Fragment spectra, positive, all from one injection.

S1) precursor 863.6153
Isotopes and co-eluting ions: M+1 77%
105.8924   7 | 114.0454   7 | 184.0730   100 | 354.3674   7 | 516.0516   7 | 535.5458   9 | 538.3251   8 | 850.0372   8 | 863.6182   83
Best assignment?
No confident match or formula. Observed at 1074 s. Collision energy 30.

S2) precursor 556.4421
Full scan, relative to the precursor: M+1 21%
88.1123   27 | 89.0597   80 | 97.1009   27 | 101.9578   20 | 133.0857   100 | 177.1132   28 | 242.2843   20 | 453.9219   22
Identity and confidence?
Assigned ions: 242.2843 C16H36N+, 133.0857 C6H13O3+, 97.1009 C7H13+, 89.0597 C4H9O2+. Composition C28H62NO9+; not identified further. Estimated probability 0.99. Observed at 1074 s. Collision energy 30.

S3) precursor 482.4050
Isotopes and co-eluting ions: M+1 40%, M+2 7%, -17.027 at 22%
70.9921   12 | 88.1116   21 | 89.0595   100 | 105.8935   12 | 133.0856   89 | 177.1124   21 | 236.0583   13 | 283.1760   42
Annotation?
Composition C25H56NO7+; not identified further. Class: Organooxygen compounds. Estimated probability 0.98. Observed at 1077 s. Collision energy 30.

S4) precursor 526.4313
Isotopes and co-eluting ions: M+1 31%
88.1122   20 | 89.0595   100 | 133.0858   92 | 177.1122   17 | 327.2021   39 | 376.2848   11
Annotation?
Composition C27H60NO8+; not identified further. Estimated probability 0.99. Observed at 1082 s. Collision energy 30.

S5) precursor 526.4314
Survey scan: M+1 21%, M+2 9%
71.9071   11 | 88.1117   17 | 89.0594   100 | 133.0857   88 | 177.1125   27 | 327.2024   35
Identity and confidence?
Likely formula C27H56O8 ([M+NH4]+, ion C27H60NO8+). Estimated probability 0.97. Observed at 1076 s. Collision energy 30.
Chance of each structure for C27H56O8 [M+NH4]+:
CCCCCCCCCCCCCOCCOCCOCCOCCOCCOCCOCCO, p=19%
CCCCCCCCCCCC(C)OCCOCCOCCOCCOCCOCCOCCO (in silico), p=10%
something else, p=71%

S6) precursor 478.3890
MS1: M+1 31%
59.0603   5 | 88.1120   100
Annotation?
Ion formula probably C29H52NO4+. Estimated probability 0.76. Observed at 1077 s. Collision energy 30.

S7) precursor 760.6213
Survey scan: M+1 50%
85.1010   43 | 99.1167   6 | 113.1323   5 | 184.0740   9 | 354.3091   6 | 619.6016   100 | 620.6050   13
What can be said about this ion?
Main product ions: 619.6016 C41H79O3+, 85.1010 C6H13+. Composition C43H87NO7P+; not identified further. Estimated probability 0.97. Observed at 1078 s. Collision energy 30.

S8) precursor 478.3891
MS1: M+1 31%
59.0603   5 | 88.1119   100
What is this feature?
Ion formula probably C29H52NO4+. Estimated probability 0.76. Observed at 1083 s. Collision energy 30.

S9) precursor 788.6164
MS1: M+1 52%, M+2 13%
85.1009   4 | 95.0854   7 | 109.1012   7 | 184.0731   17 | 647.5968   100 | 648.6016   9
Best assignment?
Main product ions: 647.5968 C42H79O4+, 184.0731 C5H15NO4P+, 109.1012 C8H13+, 95.0854 C7H11+, 85.1009 C6H13+. Composition C44H87NO8P+; not identified further. Estimated probability 1.00. Observed at 1080 s. Collision energy 30.

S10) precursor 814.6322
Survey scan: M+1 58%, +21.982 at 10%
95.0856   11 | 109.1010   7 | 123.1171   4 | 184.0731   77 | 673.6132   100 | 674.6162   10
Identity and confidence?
Composition C46H89NO8P+; not identified further. Class: Glycerophospholipids. Estimated probability 0.97. Observed at 1080 s. Collision energy 30.

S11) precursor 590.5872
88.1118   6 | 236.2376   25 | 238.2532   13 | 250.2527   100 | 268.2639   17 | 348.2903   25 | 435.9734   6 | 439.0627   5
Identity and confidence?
Fragments: 250.2527 C17H32N+, 238.2532 C16H32N+, 236.2376 C16H30N+. Likely formula C39H77NO3 ([M+H-H2O]+, ion C39H76NO2+). Estimated probability 0.96. Observed at 1076 s. Collision energy 30.

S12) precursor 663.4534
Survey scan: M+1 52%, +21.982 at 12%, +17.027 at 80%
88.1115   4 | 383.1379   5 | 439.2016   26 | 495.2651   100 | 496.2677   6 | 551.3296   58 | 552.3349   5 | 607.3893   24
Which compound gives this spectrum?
Neutral losses: C4H8 (butene) to 607.3893. [M+H]+, C42H63O4P, CC(C)(C)c1ccc(OP(=O)(Oc2ccc(C(C)(C)C)cc2C(C)(C)C)Oc2ccc(C(C)(C)C)cc2C(C)(C)C)c(C(C)(C)C)c1, Tris(2,4-di-tert-butylphenyl)phosphate [level 2]. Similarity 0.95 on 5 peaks. Observed at 1077 s. Collision energy 30.

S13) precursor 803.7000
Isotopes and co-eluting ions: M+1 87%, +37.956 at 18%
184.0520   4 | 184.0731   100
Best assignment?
[M+H]+ of SM 41:0;O2, C46H95N2O6P (rule-based lipid annotation). Observed at 1077 s. Collision energy 30.

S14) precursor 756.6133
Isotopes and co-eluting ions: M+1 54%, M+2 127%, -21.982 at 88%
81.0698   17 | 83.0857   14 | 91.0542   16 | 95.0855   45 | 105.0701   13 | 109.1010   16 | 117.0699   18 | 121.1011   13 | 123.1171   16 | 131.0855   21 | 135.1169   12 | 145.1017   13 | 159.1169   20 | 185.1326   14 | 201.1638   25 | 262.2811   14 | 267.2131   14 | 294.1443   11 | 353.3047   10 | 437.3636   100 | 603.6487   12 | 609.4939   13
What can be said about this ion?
Main product ions: 201.1638 C15H21+, 159.1169 C12H15+, 131.0855 C10H11+, 117.0699 C9H9+, 95.0855 C7H11+, 81.0698 C6H9+. Composition C47H82NO6+; not identified further. Estimated probability 0.98. Observed at 1077 s. Collision energy 30.

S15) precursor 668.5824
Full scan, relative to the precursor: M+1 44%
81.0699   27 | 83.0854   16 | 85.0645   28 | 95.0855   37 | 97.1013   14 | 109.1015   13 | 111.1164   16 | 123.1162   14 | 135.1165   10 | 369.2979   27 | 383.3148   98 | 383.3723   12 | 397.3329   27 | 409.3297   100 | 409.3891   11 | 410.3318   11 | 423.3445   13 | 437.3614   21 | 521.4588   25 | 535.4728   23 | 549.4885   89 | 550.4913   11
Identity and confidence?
Fragments: 409.3297 C25H45O4+, 383.3148 C23H43O4+, 95.0855 C7H11+. Composition C40H78NO6+; not identified further. Estimated probability 0.98. Observed at 1081 s. Collision energy 30.

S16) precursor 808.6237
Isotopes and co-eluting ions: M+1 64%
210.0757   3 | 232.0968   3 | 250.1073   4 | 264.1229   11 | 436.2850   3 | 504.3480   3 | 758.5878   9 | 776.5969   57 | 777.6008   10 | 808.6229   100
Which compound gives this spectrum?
Not annotated. Observed at 1081 s. Collision energy 30.

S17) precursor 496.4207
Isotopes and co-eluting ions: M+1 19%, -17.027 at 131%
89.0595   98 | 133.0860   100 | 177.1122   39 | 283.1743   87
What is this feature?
Likely formula C26H54O7 ([M+NH4]+, ion C26H58NO7+). Estimated probability 0.92. Observed at 1074 s. Collision energy 30.
Chance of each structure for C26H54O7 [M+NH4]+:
3,6,9,12,15,18-Hexaoxadotriacontan-1-ol, CCCCCCCCCCCCCCOCCOCCOCCOCCOCCOCCO, p=30%
CCCCCCCCCCCCC(C)OCCOCCOCCOCCOCCOCCO (in silico), p=7%
something else, p=63%

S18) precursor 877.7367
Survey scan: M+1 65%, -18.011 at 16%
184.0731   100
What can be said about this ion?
Composition C49H102N2O8P+; not identified further. Estimated probability 0.97. Observed at 1074 s. Collision energy 30.

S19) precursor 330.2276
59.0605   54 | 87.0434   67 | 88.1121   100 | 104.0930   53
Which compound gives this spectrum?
Peaks explained: 88.1121 C5H14N+, 87.0434 C4H7O2+. Composition C17H32NO5+; not identified further. Estimated probability 0.95. Observed at 1078 s. Collision energy 30.

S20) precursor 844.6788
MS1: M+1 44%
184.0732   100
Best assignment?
Likely formula C48H94NO8P ([M+H]+, ion C48H95NO8P+). Class: Glycerophospholipids. Estimated probability 1.00. Observed at 1075 s. Collision energy 30.

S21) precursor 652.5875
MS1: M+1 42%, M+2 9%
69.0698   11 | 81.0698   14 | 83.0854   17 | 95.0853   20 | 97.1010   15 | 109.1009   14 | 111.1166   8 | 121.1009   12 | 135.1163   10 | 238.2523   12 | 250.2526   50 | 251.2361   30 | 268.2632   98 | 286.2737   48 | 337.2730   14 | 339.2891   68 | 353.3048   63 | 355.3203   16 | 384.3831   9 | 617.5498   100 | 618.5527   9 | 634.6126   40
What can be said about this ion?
Peaks explained: 617.5498 C40H73O4+, 353.3048 C22H41O3+, 339.2891 C21H39O3+, 268.2632 C17H34NO+. Composition C40H78NO5+; not identified further. Estimated probability 1.00. Observed at 1075 s. Collision energy 30.

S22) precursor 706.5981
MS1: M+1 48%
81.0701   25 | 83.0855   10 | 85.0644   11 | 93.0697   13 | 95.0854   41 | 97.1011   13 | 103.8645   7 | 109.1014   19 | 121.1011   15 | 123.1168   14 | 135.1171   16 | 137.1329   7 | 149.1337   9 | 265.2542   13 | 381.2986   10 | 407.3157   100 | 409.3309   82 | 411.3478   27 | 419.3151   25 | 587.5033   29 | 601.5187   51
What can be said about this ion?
Ion formula probably C43H80NO6+. Observed at 1080 s. Collision energy 30.

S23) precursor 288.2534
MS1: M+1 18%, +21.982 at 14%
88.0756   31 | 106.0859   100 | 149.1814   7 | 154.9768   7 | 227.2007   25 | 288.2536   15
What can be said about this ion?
Fragment formulas: 106.0859 C4H12NO2+, 88.0756 C4H10NO+. [M+H]+ of C16H33NO3: Lauryl diethanolamide, CCCCCCCCCCCC(=O)N(CCO)CCO, or an isomer much like it. Class: Fatty Acyls. Estimated probability 0.99. Observed at 1080 s. Collision energy 30.
Chance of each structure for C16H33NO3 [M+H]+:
Lauryl diethanolamide, CCCCCCCCCCCC(=O)N(CCO)CCO, p=16%
something else, p=84%

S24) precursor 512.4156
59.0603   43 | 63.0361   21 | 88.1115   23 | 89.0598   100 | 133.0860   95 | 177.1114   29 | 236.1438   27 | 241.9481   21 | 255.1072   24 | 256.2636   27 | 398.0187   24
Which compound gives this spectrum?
Main product ions: 177.1114 C8H17O4+, 133.0860 C6H13O3+, 89.0598 C4H9O2+. Composition C26H58NO8+; not identified further. Estimated probability 0.96. Observed at 1082 s. Collision energy 30.

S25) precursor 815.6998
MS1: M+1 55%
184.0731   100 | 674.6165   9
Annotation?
SM 42:1;O2, C47H95N2O6P, [M+H]+; sphingomyelin by its class-specific fragments. Observed at 1078 s. Collision energy 30.

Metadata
Sample origin: Caenorhabditis elegans
Instrument: Thermo Orbitrap ID-X Tribrid
Study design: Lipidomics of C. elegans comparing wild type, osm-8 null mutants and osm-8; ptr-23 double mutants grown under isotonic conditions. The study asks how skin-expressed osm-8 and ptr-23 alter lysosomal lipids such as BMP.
Method: positive mode lipidomics, C18
Medium: NGM plates with OP50, 51 mM NaCl
Genotype: wild type
Time: day 1 adult
Material: whole worms (day 1 adults)
Title: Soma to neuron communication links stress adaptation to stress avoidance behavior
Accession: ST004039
